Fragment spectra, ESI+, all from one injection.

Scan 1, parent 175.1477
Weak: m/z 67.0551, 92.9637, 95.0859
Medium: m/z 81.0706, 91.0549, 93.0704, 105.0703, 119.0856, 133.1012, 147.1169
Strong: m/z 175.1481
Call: Assigned ions: 133.1012 C10H13+, 119.0856 C9H11+, 105.0703 C8H9+. Ion formula C13H19+; adduct and structure open. Elutes at 2261 s.

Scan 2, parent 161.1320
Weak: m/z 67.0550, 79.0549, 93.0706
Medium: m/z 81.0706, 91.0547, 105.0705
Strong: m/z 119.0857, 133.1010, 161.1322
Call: Ion formula C12H17+; adduct and structure open. Elutes at 2260 s.

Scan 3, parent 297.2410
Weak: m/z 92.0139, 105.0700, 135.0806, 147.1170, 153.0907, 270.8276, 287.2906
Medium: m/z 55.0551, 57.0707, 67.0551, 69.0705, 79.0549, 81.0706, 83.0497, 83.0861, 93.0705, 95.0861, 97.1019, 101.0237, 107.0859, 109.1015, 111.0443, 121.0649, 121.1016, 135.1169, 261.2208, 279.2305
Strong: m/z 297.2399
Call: Tentative: FA 18:2;O (C18H32O3, [M+H]+). The places of the oxygens and of any double bond are not determined. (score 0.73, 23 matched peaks). Elutes at 2339 s.

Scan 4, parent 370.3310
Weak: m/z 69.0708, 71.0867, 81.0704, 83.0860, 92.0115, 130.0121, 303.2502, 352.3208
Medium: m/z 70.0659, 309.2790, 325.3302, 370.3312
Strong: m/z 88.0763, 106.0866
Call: [M+H]+ of FA 18:1 amide of diethanolamine, C22H43NO3. Elutes at 2374 s.

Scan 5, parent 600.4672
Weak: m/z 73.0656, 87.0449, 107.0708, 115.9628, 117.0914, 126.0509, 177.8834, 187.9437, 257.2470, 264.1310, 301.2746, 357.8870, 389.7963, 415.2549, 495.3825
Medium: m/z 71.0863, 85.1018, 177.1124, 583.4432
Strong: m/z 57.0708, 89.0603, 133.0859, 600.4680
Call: Fragment formulas: 133.0859 C6H13O3+, 89.0603 C4H9O2+, 71.0863 C5H11+, 57.0708 C4H9+. Neutral formula C30H62O10 ([M+NH4]+); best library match Polidocanol, SMILES CCCCCCCCCCCCOCCOCCOCCOCCOCCOCCOCCOCCOCCO. Chain isomers are possible. Belongs to Organic oxygen compounds / Organooxygen compounds. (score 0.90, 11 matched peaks). Elutes at 2276 s.

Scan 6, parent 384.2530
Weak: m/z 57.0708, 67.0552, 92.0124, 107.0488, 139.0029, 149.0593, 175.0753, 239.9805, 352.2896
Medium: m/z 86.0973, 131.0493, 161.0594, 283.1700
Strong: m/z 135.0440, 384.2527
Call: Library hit: guineensine; C24H33NO3; [M+H]+; CC(C)CNC(=O)C=CC=CCCCCCCC=Cc1ccc2c(c1)OCO2. Chain, branch and double-bond positions are not determined. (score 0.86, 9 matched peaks). Elutes at 2289 s.

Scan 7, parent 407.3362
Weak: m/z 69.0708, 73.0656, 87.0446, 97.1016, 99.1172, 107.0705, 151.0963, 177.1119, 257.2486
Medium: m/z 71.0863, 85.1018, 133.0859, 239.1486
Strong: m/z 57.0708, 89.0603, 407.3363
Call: C22H46O6, seen as [M+H]+. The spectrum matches Laureth-5, CCCCCCCCCCCCOCCOCCOCCOCCOCCO (MSI level 2). Chain isomers are possible. Elutes at 2305 s.

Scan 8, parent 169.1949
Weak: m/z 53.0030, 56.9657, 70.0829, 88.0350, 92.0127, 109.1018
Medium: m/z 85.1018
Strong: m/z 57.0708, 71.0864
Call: Ion formula C12H25+; adduct and structure open. Elutes at 2277 s.

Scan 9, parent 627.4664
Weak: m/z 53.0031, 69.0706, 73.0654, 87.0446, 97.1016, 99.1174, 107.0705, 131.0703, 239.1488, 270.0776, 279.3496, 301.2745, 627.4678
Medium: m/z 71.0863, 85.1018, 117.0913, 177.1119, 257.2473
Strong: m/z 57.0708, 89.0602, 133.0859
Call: Fragments: 133.0859 C6H13O3+, 89.0602 C4H9O2+, 57.0708 C4H9+. Ion formula C32H67O11+; adduct and structure open. Class: Organooxygen compounds. Elutes at 2260 s.

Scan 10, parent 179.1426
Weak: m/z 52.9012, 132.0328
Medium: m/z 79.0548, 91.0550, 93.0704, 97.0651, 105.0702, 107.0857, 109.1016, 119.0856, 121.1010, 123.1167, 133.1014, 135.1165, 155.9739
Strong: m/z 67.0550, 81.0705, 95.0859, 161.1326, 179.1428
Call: Fragment formulas: 161.1326 C12H17+, 95.0859 C7H11+, 81.0705 C6H9+, 67.0550 C5H7+. Ion formula C12H19O+; adduct and structure open. Elutes at 2255 s.

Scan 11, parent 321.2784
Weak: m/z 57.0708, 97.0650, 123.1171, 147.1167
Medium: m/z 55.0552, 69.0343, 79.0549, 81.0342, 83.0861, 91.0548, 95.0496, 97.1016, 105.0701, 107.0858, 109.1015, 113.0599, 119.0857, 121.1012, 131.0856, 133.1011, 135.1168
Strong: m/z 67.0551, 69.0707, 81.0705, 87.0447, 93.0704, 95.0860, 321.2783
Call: Ion formula C21H37O2+; adduct and structure open. Elutes at 2360 s.

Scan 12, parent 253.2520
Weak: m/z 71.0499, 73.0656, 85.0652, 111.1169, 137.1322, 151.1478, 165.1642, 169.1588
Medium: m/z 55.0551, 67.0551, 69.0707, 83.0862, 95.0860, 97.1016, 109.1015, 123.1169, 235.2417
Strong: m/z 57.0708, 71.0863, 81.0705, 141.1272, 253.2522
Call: Ion formula C17H33O+; adduct and structure open. Class: Fatty Acyls. Elutes at 2258 s.

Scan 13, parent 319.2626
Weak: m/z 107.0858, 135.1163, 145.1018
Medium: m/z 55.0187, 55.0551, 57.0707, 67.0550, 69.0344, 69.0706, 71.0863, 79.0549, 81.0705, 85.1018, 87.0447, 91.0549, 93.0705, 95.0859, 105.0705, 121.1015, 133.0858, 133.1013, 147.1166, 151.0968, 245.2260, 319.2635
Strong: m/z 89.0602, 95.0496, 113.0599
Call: Ion formula C21H35O2+; adduct and structure open. Elutes at 2262 s.

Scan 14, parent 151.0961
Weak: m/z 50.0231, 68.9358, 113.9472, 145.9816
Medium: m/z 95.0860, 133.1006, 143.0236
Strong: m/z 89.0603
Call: Ion C6H15O4+, likely [M+H]+ of C6H14O4; structure open. Class: Organooxygen compounds. Elutes at 2313 s.
Structure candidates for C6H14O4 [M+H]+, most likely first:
- Triethylene glycol, OCCOCCOCCO, p=46%
- other, p=54%

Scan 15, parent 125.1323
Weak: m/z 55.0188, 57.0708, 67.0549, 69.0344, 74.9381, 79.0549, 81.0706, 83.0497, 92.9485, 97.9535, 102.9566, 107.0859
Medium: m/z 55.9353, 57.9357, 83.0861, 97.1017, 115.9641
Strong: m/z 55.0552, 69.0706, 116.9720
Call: Fragments: 69.0706 C5H9+, 55.0552 C4H7+. Ion formula C9H17+; adduct and structure open. Elutes at 2259 s.

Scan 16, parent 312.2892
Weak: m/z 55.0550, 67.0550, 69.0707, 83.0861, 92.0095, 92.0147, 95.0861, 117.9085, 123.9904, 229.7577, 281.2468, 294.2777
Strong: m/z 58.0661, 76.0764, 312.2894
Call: Fragments: 95.0861 C7H11+, 83.0861 C6H11+, 76.0764 C3H10NO+, 69.0707 C5H9+, 58.0661 C3H8N+. Ion C19H38NO2+, likely [M+H]+ of C19H37NO2; structure open. Class: Fatty Acyls. Elutes at 2321 s.

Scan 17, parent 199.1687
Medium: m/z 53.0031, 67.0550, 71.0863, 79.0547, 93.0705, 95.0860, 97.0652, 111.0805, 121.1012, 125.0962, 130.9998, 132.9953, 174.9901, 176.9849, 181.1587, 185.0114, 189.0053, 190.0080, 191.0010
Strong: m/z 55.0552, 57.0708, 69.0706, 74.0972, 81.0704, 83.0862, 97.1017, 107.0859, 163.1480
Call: Ion formula C12H23O2+; adduct and structure open. Elutes at 2260 s.
Structure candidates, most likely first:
- 5-Dodecanolide, CCCCCCCC1CCCC(=O)O1 as [M+H]+, p=30%
- 3-hydroxylauric acid, CCCCCCCCCC(O)CC(=O)O as [M+H-H2O]+, p=3%
- other, p=67%

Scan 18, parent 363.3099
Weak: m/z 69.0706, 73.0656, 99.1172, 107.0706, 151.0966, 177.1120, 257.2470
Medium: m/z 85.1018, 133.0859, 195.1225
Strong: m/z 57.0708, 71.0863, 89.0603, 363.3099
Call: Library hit: 3,6,9,12-Tetraoxatetracosan-1-ol; C20H42O5; [M+H]+; O(CCOCCO)CCOCCOCCCCCCCCCCCC. Branching and double-bond position are not determined by this spectrum. Elutes at 2310 s.

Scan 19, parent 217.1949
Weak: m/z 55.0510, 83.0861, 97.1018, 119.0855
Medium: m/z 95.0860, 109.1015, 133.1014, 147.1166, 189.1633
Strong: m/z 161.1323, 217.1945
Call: Ion formula C16H25+; adduct and structure open. Elutes at 2352 s.

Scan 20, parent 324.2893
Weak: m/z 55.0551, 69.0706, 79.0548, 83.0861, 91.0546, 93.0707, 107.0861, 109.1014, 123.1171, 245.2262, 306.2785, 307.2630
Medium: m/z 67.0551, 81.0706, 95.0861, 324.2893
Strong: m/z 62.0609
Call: [M+H]+ of NAE 18:2, C20H37NO2. Elutes at 2244 s.

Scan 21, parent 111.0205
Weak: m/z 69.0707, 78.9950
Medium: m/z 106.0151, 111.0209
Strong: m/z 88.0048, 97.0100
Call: No annotation. Elutes at 2371 s.

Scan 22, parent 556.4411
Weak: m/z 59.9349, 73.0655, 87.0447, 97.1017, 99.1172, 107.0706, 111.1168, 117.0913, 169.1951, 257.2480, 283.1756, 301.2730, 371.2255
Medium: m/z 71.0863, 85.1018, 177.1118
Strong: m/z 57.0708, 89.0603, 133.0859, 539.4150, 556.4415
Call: Ion C28H62NO9+, likely [M+NH4]+ of C28H58O9; structure open. Elutes at 2283 s.
Structure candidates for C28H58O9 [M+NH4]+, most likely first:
- Octaethylene glycol monododecyl ether, CCCCCCCCCCCCOCCOCCOCCOCCOCCOCCOCCOCCO, p=53%
- other, p=47%

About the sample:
Mass spectrometer: Q Exactive
Sample: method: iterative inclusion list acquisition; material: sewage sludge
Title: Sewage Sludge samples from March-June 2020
